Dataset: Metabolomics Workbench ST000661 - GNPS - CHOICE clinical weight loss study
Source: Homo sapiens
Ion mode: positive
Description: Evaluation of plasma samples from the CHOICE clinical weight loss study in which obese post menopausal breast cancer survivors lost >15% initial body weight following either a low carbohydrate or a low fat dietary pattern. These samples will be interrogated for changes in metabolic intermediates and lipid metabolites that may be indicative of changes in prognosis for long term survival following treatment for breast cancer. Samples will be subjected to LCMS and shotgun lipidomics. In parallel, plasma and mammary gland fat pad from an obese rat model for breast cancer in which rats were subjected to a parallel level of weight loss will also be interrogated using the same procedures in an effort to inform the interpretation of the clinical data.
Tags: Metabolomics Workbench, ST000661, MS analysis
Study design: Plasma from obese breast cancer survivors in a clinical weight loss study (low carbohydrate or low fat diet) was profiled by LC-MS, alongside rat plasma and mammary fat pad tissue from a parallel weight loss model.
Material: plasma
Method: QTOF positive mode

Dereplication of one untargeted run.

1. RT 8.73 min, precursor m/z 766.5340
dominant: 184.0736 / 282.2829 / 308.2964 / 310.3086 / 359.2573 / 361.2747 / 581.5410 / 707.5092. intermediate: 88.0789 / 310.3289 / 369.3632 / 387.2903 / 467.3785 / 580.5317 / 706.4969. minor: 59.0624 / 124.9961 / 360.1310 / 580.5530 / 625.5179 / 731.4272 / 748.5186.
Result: The ion is best explained as C43H77NO8P+.
Peaks:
- 706.4969 C41H71O7P+•
- 625.5179 C41H69O4+
- 580.5317 C36H70NO4+
- 387.2903 C25H39O3+
- 361.2747 C23H37O3+
- 359.2573 C23H35O3+
- 308.2964 C20H38NO+
- 184.0736 C5H15NO4P+

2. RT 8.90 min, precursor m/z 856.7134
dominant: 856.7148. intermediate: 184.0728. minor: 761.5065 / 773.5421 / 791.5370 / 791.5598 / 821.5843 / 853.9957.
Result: ether phosphatidylcholine; PC O-42:2; C50H98NO7P; [M+H]+.
Peaks:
- 856.7148 precursor
- 184.0728 C5H15NO4P+

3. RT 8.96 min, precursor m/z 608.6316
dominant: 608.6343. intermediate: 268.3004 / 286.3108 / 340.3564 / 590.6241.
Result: Likely formula C40H81NO2 ([M+H]+, ion C40H82NO2+). Class: Fatty Acyls.
Ranked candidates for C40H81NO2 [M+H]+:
- N-[(2S,3R)-3-hydroxyoctadecan-2-yl]docosanamide, CCCCCCCCCCCCCCCCCCCCCC(=O)NC(C)C(O)CCCCCCCCCCCCCCC: 0.30
- CCCCCCCCCCCCCCCCCCCCCC(=O)NC(CO)CCCCCCCCCCCCCCCC (in silico): 0.05
- something else: 0.65
Peaks:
- 608.6343 precursor
- 590.6241 C40H80NO+ loss of H2O
- 340.3564 C22H46NO+
- 286.3108 C18H40NO+
- 268.3004 C18H38N+

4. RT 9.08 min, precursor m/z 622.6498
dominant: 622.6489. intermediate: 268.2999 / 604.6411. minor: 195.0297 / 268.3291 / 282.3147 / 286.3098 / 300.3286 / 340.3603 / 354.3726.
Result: Likely formula C41H83NO2 ([M+H]+, ion C41H84NO2+). Class: Fatty Acyls.
Ranked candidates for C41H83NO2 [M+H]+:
- CCCCCCCCCCCCCCCCCCCCCCC(=O)NC(C)C(O)CCCCCCCCCCCCCCC (in silico): 0.19
- something else: 0.81
Peaks:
- 622.6489 precursor
- 604.6411 C41H82NO+ loss of H2O
- 354.3726 C23H48NO+
- 286.3098 C18H40NO+
- 282.3147 C19H40N+
- 268.2999 C18H38N+

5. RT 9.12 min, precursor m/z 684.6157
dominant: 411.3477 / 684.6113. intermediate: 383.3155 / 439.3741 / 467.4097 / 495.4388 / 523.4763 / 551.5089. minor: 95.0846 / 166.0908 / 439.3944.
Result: Composition C41H82NO6+; not identified further. Class: Glycerolipids.
Peaks:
- 684.6113 precursor
- 551.5089 C38H65NO+•
- 495.4388 C31H59O4+
- 467.4097 C29H55O4+
- 411.3477 C25H47O4+
- 383.3155 C23H43O4+
- 95.0846 C7H11+

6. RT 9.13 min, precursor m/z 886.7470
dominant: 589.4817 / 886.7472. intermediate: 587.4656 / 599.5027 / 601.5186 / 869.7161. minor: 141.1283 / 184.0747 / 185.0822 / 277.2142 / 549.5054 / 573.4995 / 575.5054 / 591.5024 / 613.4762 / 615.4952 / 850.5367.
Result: Ion formula probably C55H100NO7+.
Peaks:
- 886.7472 precursor
- 615.4952 C39H67O5+
- 601.5186 C39H69O4+
- 599.5027 C39H67O4+
- 589.4817 C37H65O5+
- 587.4656 C37H63O5+
- 575.5054 C37H67O4+
- 184.0747 C12H10NO+

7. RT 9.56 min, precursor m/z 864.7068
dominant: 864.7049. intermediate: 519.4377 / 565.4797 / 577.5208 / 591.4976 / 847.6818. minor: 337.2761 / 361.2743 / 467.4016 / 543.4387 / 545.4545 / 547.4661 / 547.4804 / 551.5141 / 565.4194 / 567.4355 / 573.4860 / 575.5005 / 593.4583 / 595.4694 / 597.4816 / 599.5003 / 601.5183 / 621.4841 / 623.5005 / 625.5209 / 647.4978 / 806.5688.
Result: Lipid: TG 52:8 (C55H90O6, [M+NH4]+). Sum composition; the individual chains are not resolved.
Peaks:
- 864.7049 precursor
- 847.6818 C55H91O6+ loss of NH3
- 623.5005 C41H67O4+
- 621.4841 C41H65O4+
- 601.5183 C39H69O4+
- 599.5003 C39H67O4+
- 595.4694 C39H63O4+
- 593.4583 C39H61O4+
- 591.4976 C37H67O5+
- 577.5208 C37H69O4+
- 575.5005 C37H67O4+
- 573.4860 C37H65O4+
- 565.4797 C35H65O5+
- 545.4545 C35H61O4+
- 543.4387 C35H59O4+
- 361.2743 C23H37O3+

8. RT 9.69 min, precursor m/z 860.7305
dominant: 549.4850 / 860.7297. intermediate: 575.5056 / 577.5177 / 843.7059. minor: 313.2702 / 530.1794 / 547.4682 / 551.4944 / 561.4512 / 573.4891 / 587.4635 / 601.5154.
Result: Likely formula C53H94O7 ([M+NH4]+, ion C53H98NO7+).
Peaks:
- 860.7297 precursor
- 843.7059 C53H95O7+ loss of NH3
- 577.5177 C37H69O4+
- 575.5056 C37H67O4+
- 573.4891 C37H65O4+
- 549.4850 C35H65O4+

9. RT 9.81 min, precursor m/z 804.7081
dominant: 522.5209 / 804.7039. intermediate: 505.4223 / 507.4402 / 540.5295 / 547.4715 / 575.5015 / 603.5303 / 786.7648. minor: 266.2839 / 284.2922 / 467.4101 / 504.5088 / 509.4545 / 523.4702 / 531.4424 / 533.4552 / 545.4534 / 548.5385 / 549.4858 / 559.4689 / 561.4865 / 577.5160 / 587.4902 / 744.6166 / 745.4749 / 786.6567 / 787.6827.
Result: Level 3: TG 47:3 | C50H90O6 | [M+NH4]+. Only the total of carbons and double bonds is known.
Peaks:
- 804.7039 precursor
- 787.6827 C50H91O6+ loss of NH3
- 577.5160 C37H69O4+
- 575.5015 C37H67O4+
- 561.4865 C36H65O4+
- 559.4689 C36H63O4+
- 549.4858 C35H65O4+
- 548.5385 C36H70NO2+
- 547.4715 C35H63O4+
- 545.4534 C35H61O4+
- 533.4552 C34H61O4+
- 531.4424 C34H59O4+
- 523.4702 C33H63O4+
- 509.4545 C32H61O4+
- 507.4402 C32H59O4+
- 505.4223 C32H57O4+
- 467.4101 C29H55O4+
- 266.2839 C18H36N+

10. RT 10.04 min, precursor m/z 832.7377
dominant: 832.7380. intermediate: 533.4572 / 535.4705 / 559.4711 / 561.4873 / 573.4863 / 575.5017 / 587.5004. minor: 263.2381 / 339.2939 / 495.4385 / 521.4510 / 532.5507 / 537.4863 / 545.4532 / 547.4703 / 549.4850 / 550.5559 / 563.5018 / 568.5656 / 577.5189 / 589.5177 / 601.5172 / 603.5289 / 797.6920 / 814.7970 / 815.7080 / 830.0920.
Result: Composition C52H98NO6+; not identified further. Class: Glycerolipids.
Peaks:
- 832.7380 precursor
- 815.7080 C52H95O6+ loss of NH3
- 601.5172 C39H69O4+
- 587.5004 C38H67O4+
- 575.5017 C37H67O4+
- 573.4863 C37H65O4+
- 568.5656 C36H74NO3+
- 563.5018 C36H67O4+
- 561.4873 C36H65O4+
- 559.4711 C36H63O4+
- 550.5559 C36H72NO2+
- 549.4850 C35H65O4+
- 547.4703 C35H63O4+
- 537.4863 C34H65O4+
- 535.4705 C34H63O4+
- 533.4572 C34H61O4+

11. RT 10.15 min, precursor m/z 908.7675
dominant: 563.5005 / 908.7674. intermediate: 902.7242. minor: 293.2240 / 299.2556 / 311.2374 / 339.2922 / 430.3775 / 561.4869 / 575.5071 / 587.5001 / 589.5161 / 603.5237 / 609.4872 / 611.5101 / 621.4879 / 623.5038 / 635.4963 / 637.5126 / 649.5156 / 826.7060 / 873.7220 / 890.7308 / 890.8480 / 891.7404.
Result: Level 3: TG 55:7 | C58H98O6 | [M+NH4]+. Only the total of carbons and double bonds is known.
Peaks:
- 908.7674 precursor
- 891.7404 C58H99O6+ loss of NH3
- 649.5156 C43H69O4+
- 623.5038 C41H67O4+
- 621.4879 C41H65O4+
- 609.4872 C40H65O4+
- 589.5161 C38H69O4+
- 587.5001 C38H67O4+
- 563.5005 C36H67O4+
- 561.4869 C36H65O4+
- 311.2374 C22H31O+

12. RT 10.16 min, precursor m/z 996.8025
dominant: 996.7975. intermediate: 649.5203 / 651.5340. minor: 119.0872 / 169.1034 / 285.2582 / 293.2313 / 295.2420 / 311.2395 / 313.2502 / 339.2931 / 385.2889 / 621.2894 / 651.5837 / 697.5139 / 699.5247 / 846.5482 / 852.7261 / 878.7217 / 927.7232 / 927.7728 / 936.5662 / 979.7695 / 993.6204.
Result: Lipid: TG 62:12 (C65H102O6, [M+NH4]+).
Peaks:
- 996.7975 precursor
- 979.7695 C65H103O6+ loss of NH3
- 852.7261 C58H94NO3+
- 651.5340 C43H71O4+
- 649.5203 C43H69O4+
- 285.2582 C21H33+

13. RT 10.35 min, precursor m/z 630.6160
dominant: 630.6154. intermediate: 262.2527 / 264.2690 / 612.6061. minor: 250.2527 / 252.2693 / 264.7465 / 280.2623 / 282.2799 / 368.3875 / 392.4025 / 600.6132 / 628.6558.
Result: Fragments are those of a ceramide. Mass fits Cer 42:2;O2, C42H81NO3, as [M+H-H2O]+.
Peaks:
- 630.6154 precursor
- 612.6061 C42H78NO+ loss of H2O
- 282.2799 C18H36NO+
- 280.2623 C18H34NO+
- 264.2690 C18H34N+
- 262.2527 C18H32N+
- 252.2693 C17H34N+
- 250.2527 C17H32N+

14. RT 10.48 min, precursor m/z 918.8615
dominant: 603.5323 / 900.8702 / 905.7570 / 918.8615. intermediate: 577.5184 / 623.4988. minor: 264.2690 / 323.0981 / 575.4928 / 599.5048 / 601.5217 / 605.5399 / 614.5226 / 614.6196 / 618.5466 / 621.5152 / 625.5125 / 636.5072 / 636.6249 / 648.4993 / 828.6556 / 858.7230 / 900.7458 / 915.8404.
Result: No confident match or formula.

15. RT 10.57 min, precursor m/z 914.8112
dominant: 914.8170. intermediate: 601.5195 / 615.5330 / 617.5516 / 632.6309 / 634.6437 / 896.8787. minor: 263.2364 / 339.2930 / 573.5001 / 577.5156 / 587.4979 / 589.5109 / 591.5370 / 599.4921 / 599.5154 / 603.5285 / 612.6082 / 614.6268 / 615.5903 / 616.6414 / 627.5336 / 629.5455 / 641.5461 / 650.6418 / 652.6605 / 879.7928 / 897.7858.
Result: Composition C58H108NO6+; not identified further. Class: Glycerolipids.
Peaks:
- 914.8170 precursor
- 897.7858 C58H105O6+ loss of NH3
- 652.6605 C42H86NO3+
- 650.6418 C42H84NO3+
- 634.6437 C46H82+•
- 632.6309 C42H82NO2+
- 627.5336 C41H71O4+
- 617.5516 C40H73O4+
- 616.6414 C42H82NO+
- 615.5330 C40H71O4+
- 614.6268 C42H80NO+
- 612.6082 C42H78NO+
- 601.5195 C39H69O4+
- 591.5370 C38H71O4+

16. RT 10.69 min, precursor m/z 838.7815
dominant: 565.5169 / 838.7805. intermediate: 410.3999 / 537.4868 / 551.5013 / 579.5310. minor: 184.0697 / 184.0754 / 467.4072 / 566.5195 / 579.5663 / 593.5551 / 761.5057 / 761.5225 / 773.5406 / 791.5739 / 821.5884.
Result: Composition C52H104NO6+; not identified further. Class: Glycerolipids.
Peaks:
- 838.7805 precursor
- 565.5169 C36H69O4+
- 551.5013 C35H67O4+
- 537.4868 C34H65O4+
- 410.3999 C26H52NO2+

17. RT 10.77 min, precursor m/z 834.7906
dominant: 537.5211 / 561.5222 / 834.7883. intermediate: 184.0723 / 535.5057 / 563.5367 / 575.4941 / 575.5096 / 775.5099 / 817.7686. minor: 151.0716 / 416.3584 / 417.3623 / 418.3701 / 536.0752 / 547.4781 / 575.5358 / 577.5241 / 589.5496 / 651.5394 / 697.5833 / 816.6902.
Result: Likely formula C53H100O5 ([M+NH4]+, ion C53H104NO5+). Class: Glycerolipids.
Peaks:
- 834.7883 precursor
- 817.7686 C53H101O5+ loss of NH3
- 563.5367 C37H71O3+
- 561.5222 C37H69O3+
- 537.5211 C35H69O3+
- 535.5057 C35H67O3+
- 184.0723 C9H12O4+•

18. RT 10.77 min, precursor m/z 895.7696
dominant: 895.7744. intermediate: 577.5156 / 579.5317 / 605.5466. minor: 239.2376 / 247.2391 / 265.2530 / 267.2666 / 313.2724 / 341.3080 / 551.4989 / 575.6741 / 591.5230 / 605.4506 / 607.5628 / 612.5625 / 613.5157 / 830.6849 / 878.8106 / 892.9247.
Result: Likely formula C56H104O6 ([M+Na]+, ion C56H104NaO6+). Class: Glycerolipids.
Peaks:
- 895.7744 precursor
- 605.5466 C37H74NaO4+
- 577.5156 C35H70NaO4+
- 551.4989 C33H68NaO4+
- 265.2530 C18H33O+
- 239.2376 C16H31O+

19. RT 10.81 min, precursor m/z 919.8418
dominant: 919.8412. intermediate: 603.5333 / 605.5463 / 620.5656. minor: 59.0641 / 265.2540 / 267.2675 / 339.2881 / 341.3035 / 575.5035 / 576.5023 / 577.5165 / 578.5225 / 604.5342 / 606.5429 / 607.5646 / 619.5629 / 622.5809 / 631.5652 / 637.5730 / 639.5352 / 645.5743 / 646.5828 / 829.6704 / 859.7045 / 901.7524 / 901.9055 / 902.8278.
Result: Composition C57H111N2O6+; not identified further. This ion alone may not settle the call.
Peaks:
- 919.8412 precursor
- 645.5743 C37H77N2O6+
- 607.5646 C39H75O4+
- 606.5429 C38H72NO4+
- 605.5463 C34H73N2O6+
- 575.5035 C37H67O4+
- 339.2881 C21H39O3+
- 267.2675 C18H35O+
- 265.2540 C18H33O+

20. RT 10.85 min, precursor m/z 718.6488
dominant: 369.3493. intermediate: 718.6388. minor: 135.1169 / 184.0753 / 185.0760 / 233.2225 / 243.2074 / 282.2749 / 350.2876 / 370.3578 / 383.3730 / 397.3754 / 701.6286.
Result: [M+NH4]+ of CE 22:4, C49H80O2 (rule-based lipid annotation). The chain is known only by its carbons and double bonds.
Peaks:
- 135.1169 C10H15+

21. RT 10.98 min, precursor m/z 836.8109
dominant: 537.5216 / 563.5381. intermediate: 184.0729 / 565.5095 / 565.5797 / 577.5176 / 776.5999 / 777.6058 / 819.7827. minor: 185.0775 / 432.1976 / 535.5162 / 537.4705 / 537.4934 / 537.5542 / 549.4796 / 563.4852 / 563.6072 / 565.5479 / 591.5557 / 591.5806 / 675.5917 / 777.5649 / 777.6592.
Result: Ion formula probably C53H106NO5+.
Peaks:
- 819.7827 C53H103O5+ loss of NH3
- 563.5381 C37H71O3+
- 537.5216 C35H69O3+
- 184.0729 C9H12O4+•

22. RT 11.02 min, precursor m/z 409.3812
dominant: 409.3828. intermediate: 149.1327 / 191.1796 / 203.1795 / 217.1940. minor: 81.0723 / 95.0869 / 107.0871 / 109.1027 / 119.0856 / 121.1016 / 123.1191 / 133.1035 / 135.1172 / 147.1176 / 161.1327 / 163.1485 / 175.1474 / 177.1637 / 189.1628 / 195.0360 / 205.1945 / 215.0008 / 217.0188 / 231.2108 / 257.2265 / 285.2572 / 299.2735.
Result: Composition C30H49+; not identified further.
Peaks:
- 409.3828 precursor
- 299.2735 C22H35+
- 285.2572 C21H33+
- 257.2265 C19H29+
- 231.2108 C17H27+
- 217.1940 C16H25+
- 205.1945 C15H25+
- 203.1795 C15H23+
- 191.1796 C14H23+
- 189.1628 C14H21+
- 177.1637 C13H21+
- 175.1474 C13H19+
- 163.1485 C12H19+
- 161.1327 C12H17+
- 149.1327 C11H17+
- 147.1176 C11H15+
- 135.1172 C10H15+
- 121.1016 C9H13+
- 119.0856 C9H11+

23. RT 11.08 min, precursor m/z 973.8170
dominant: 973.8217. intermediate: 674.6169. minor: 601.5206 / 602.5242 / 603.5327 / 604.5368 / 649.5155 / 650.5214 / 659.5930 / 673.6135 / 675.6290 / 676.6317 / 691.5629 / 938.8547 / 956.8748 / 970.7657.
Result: Ion formula probably C62H110NaO6+.
Peaks:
- 973.8217 precursor
- 659.5930 C41H80NaO4+
- 601.5206 C39H69O4+

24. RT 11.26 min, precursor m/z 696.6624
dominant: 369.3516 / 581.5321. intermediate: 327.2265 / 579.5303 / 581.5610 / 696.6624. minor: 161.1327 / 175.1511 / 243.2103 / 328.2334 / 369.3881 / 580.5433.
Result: Lipid: CE 20:1 (C47H82O2, [M+NH4]+). The chain is known only by its carbons and double bonds.
Peaks:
- 696.6624 precursor
- 581.5321 C40H69O2+
- 580.5433 C40H70NO+
- 369.3516 C27H45+
- 243.2103 C18H27+
- 161.1327 C12H17+
